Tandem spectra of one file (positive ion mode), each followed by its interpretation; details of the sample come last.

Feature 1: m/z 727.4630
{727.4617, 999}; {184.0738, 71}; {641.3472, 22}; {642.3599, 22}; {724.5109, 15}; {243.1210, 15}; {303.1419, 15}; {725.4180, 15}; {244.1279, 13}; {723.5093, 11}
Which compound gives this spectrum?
Unassigned. RT 8.9 min.

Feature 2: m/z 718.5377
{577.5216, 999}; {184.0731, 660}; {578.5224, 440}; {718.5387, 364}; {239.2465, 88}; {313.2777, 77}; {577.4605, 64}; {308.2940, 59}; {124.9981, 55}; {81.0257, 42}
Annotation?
Composition C39H77NO8P+; not identified further. (p = 1.00). RT 13.1 min.

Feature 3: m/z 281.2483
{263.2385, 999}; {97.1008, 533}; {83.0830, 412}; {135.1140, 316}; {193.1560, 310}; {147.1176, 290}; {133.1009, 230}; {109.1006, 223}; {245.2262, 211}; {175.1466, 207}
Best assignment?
Composition C18H33O2+; not identified further. (p = 1.00). RT 10.2 min.

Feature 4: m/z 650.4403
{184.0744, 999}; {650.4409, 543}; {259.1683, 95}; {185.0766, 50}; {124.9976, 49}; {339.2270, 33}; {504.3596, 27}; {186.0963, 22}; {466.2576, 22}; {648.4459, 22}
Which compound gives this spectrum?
Composition C33H65NO9P+; not identified further. (p = 1.00). RT 9.6 min.

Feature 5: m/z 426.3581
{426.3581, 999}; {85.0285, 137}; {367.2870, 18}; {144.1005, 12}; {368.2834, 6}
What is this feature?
Composition C25H48NO4+; not identified further. Likely class: Fatty Acyls. (p = 1.00). RT 8.9 min.

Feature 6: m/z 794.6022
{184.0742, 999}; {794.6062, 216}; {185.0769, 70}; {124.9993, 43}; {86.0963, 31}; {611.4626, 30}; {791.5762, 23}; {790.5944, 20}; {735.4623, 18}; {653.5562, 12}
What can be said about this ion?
ether phosphatidylcholine; PC O-38:5; C46H84NO7P; [M+H]+. Only the total of carbons and double bonds is known. RT 11.8 min.

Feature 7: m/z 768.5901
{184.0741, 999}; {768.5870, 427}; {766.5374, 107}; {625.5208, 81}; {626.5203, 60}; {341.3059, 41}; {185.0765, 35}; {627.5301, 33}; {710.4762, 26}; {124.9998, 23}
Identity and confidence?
[M+H]+ of PC O-36:4, C44H82NO7P. (p = 0.91). RT 11.6 min.

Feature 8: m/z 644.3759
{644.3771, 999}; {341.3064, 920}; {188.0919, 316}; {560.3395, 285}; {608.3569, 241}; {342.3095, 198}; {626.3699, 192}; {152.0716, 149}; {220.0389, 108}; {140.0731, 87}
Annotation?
Ion C29H59NO12P+, likely [M+H]+ of C29H58NO12P; structure open. Likely class: Glycerophospholipids. (p = 0.93). RT 8.7 min.
Possible structures for C29H58NO12P [M+H]+ (probability): CCCCCCCCCCCCCCCCCC(=O)OCC(O)COP(=O)(O)OCCNCC1(O)OCC(O)C(O)C1O: 17%; CCCCCCCCCCCCCCCCCC(=O)OC(CO)COP(=O)(O)OCCNCC1(O)OCC(O)C(O)C1O: 17%; not listed: 66%

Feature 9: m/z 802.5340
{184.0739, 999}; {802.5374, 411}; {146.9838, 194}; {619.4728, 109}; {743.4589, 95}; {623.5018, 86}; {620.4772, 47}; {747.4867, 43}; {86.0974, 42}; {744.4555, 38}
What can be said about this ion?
Composition C44H78NNaO8P+; not identified further. Likely class: Glycerophospholipids. (p = 0.94). RT 10.8 min.

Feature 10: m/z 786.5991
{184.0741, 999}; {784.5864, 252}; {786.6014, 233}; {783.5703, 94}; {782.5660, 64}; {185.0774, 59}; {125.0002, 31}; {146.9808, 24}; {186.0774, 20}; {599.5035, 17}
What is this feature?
Composition C44H85NO8P+; not identified further. Likely class: Glycerophospholipids. (p = 1.00). RT 10.7 min.

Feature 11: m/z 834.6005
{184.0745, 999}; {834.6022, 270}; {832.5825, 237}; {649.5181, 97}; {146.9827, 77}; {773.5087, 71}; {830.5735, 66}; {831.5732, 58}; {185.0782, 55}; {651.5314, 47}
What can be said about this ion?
[M+H]+ of PC 40:6, C48H84NO8P. (p = 0.95). RT 12.7 min.

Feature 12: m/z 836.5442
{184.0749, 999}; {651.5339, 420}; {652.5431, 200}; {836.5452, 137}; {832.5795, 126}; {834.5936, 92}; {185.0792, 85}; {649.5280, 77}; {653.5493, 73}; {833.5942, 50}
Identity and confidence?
Ion C46H79NO10P+, likely [M+H]+ of C46H78NO10P; structure open. Likely class: Glycerophospholipids. (p = 0.94). RT 11.7 min.

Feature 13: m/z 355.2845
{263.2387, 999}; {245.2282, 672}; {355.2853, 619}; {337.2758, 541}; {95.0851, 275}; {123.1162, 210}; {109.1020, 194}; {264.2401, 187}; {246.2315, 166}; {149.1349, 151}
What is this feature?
C21H38O4, [M+H]+: MG 18:2 or an isomer (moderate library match). Compound class: monoacylglycerol. RT 9.6 min.

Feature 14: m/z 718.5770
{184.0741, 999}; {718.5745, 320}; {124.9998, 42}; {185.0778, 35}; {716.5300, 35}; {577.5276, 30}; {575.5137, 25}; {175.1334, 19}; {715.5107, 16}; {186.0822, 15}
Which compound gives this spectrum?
ether phosphatidylcholine; PC O-32:1; C40H80NO7P; [M+H]+. Only the total of carbons and double bonds is known. RT 12.0 min.

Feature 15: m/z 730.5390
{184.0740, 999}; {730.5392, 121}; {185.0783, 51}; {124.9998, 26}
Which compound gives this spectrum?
Ion C40H77NO8P+, likely [M+H]+ of C40H76NO8P; structure open. Likely class: Glycerophospholipids. (p = 0.94). RT 10.2 min.

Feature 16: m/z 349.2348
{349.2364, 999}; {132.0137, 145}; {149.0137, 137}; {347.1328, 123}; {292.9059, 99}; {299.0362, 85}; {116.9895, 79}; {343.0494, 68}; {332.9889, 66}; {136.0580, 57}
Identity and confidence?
Unassigned. RT 8.7 min.

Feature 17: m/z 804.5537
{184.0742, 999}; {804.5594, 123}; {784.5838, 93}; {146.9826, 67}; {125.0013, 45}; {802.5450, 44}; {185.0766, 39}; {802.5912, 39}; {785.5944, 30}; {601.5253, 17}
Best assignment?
[M+H]+ of PC 38:7, C46H78NO8P. (p = 0.96). RT 13.2 min.

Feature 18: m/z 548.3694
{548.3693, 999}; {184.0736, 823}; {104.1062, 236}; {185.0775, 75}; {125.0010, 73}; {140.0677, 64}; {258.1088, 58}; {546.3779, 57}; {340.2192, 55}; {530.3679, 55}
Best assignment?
Level 3: LPC 20:2 | C28H54NO7P | [M+H]+. Double-bond position and branching are not determined. RT 8.7 min.

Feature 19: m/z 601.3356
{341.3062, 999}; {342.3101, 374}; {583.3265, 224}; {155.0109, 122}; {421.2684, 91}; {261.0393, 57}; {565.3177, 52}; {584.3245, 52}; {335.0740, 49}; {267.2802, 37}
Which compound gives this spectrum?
[M+H]+ of LPI 18:0, C27H53O12P. (p = 0.92). RT 8.9 min.

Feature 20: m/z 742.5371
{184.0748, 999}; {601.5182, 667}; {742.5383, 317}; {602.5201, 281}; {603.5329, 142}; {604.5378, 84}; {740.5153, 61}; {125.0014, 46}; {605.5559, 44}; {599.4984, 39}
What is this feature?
Composition C41H77NO8P+; not identified further. Likely class: Glycerophospholipids. (p = 0.99). RT 11.5 min.

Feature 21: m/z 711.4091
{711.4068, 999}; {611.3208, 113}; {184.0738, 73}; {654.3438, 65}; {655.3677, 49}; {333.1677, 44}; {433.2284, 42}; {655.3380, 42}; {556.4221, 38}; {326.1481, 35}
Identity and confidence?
No confident match or formula. RT 9.9 min.

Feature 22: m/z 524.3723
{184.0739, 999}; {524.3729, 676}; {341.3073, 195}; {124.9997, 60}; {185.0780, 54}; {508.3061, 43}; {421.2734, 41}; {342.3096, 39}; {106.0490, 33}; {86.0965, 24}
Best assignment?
Composition C26H55NO7P+; not identified further. Likely class: Glycerophospholipids. (p = 1.00). RT 8.9 min.

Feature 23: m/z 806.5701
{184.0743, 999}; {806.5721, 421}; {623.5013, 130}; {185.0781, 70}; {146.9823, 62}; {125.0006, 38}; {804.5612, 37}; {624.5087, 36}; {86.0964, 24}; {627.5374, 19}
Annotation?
Ion C46H81NO8P+, likely [M+H]+ of C46H80NO8P; structure open. Likely class: Glycerophospholipids. (p = 0.94). RT 11.2 min.

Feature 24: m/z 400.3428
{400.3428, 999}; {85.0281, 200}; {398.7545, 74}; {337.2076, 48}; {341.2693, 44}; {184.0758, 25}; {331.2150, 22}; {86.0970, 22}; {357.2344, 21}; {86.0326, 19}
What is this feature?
Composition C23H46NO4+; not identified further. Likely class: Fatty Acyls. (p = 1.00). RT 8.6 min.

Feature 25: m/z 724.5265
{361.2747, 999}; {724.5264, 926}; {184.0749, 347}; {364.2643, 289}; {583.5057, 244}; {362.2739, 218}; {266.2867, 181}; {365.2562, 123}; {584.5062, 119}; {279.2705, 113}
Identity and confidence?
Composition C41H75NO7P+; not identified further. (p = 1.00). RT 11.6 min.

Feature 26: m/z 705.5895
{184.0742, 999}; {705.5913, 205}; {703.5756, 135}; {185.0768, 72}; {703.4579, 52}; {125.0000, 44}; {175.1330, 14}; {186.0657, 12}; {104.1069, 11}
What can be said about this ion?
Lipid: SM 34:0;O2 (C39H81N2O6P, [M+H]+). RT 11.5 min.

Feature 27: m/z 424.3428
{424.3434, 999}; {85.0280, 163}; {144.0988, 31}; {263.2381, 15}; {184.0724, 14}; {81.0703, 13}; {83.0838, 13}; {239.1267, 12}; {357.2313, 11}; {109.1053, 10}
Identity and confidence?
Composition C25H46NO4+; not identified further. Likely class: Fatty Acyls. (p = 0.99). RT 8.3 min.

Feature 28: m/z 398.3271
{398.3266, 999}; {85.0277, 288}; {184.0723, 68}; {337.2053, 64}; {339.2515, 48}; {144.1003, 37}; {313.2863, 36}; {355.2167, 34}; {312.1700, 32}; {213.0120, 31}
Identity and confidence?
Composition C23H44NO4+; not identified further. Likely class: Fatty Acyls. (p = 0.96). RT 8.1 min.

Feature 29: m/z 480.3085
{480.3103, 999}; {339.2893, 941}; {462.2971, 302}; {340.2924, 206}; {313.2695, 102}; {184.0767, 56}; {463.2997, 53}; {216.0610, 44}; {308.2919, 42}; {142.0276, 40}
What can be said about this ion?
Composition C23H47NO7P+; not identified further. Likely class: Glycerophospholipids. (p = 1.00). RT 8.4 min.

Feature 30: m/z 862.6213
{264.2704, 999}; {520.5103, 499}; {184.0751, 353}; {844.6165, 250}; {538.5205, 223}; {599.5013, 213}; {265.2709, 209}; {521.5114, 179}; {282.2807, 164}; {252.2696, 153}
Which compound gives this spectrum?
Tentative: Hex2Cer 18:1;O2/16:0 (C46H87NO13, [M+H]+). (dihexosylceramide). RT 12.2 min.

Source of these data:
Organism: Mus musculus
Mass spectrometer: Bruker impact HD (Q-TOF)
Study design: Metabolomics of maternal and fetal tissues and biofluids in a mouse maternal immune stimulation (MIA) model at embryonic day 17.5. Dams were injected with saline or poly(I:C), and many organs were sampled to study the fetomaternal metabolome and the microbiome's role.
Preparation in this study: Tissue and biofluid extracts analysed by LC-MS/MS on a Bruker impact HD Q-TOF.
Time: embryonic day 17.5
Material: fetal liver
Treatment: poly(I:C) (maternal immune stimulation)
Title: Maternal and fetal metabolites during MIA (mouse) E17.5
